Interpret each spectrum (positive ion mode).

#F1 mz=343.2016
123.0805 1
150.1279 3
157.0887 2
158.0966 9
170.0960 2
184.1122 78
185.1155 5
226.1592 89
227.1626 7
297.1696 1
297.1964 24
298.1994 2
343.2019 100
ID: Likely formula C20H26N2O3 ([M+H]+, ion C20H27N2O3+). Retention 401 s.
Peaks:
- m/z 158.0966 C11H12N+
- m/z 184.1122 C13H14N+
- m/z 226.1592 C16H20N+
- m/z 297.1964 C19H25N2O+ (loss of CH2O2)
- m/z 343.2019 C20H27N2O3+ precursor

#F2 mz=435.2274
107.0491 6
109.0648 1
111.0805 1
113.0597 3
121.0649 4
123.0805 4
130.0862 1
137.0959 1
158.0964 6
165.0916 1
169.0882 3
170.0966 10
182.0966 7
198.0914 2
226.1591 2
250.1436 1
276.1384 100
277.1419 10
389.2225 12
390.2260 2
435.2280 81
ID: Tentative composition C26H31N2O4+. Retention 406 s.
Peaks:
- m/z 107.0491 C7H7O+
- m/z 121.0649 C8H9O+
- m/z 158.0964 C11H12N+
- m/z 170.0966 C12H12N+
- m/z 182.0966 C13H12N+
- m/z 276.1384 C19H18NO+
- m/z 389.2225 C25H29N2O2+ (loss of CH2O2)
- m/z 435.2280 C26H31N2O4+ precursor

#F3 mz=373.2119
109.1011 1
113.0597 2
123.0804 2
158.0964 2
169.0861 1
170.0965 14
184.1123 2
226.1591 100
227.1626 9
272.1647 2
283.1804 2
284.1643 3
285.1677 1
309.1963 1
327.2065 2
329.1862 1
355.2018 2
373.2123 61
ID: Tentative composition C21H29N2O4+. Retention 387 s.
Peaks:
- m/z 170.0965 C12H12N+
- m/z 226.1591 C16H20N+
- m/z 373.2123 C21H29N2O4+ precursor

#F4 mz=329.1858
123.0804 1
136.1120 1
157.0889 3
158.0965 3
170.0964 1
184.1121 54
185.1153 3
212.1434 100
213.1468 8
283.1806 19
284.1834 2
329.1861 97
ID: Likely formula C19H24N2O3 ([M+H]+, ion C19H25N2O3+). Retention 378 s.
Peaks:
- m/z 184.1121 C13H14N+
- m/z 212.1434 C15H18N+
- m/z 283.1806 C18H23N2O+ (loss of CH2O2)
- m/z 329.1861 C19H25N2O3+ precursor

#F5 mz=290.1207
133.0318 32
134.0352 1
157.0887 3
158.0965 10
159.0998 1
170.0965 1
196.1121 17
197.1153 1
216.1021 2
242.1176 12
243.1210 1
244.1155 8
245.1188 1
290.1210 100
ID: Likely formula C16H19NO2S ([M+H]+, ion C16H20NO2S+). Retention 408 s.
Peaks:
- m/z 133.0318 C5H9O2S+
- m/z 157.0887 C11H11N+•
- m/z 158.0965 C11H12N+
- m/z 170.0965 C12H12N+
- m/z 196.1121 C14H14N+ (loss of C2H6O2S)
- m/z 216.1021 C13H14NO2+ (loss of C3H6S)
- m/z 242.1176 C15H16NO2+ (loss of CH4S)
- m/z 244.1155 C15H18NS+ (loss of CH2O2)
- m/z 290.1210 C16H20NO2S+ precursor

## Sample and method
Organism: Bacillus sp. YR335
MS platform: Q Exactive
Study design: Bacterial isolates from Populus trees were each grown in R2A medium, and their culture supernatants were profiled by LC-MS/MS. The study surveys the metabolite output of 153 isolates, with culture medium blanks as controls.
Strain: Bacillus sp. YR335
Extract: methanol-water (1:1)
Material: culture supernatant
Method: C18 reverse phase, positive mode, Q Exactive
Medium: R2A
Project: Populus trees 153 microbial isolates
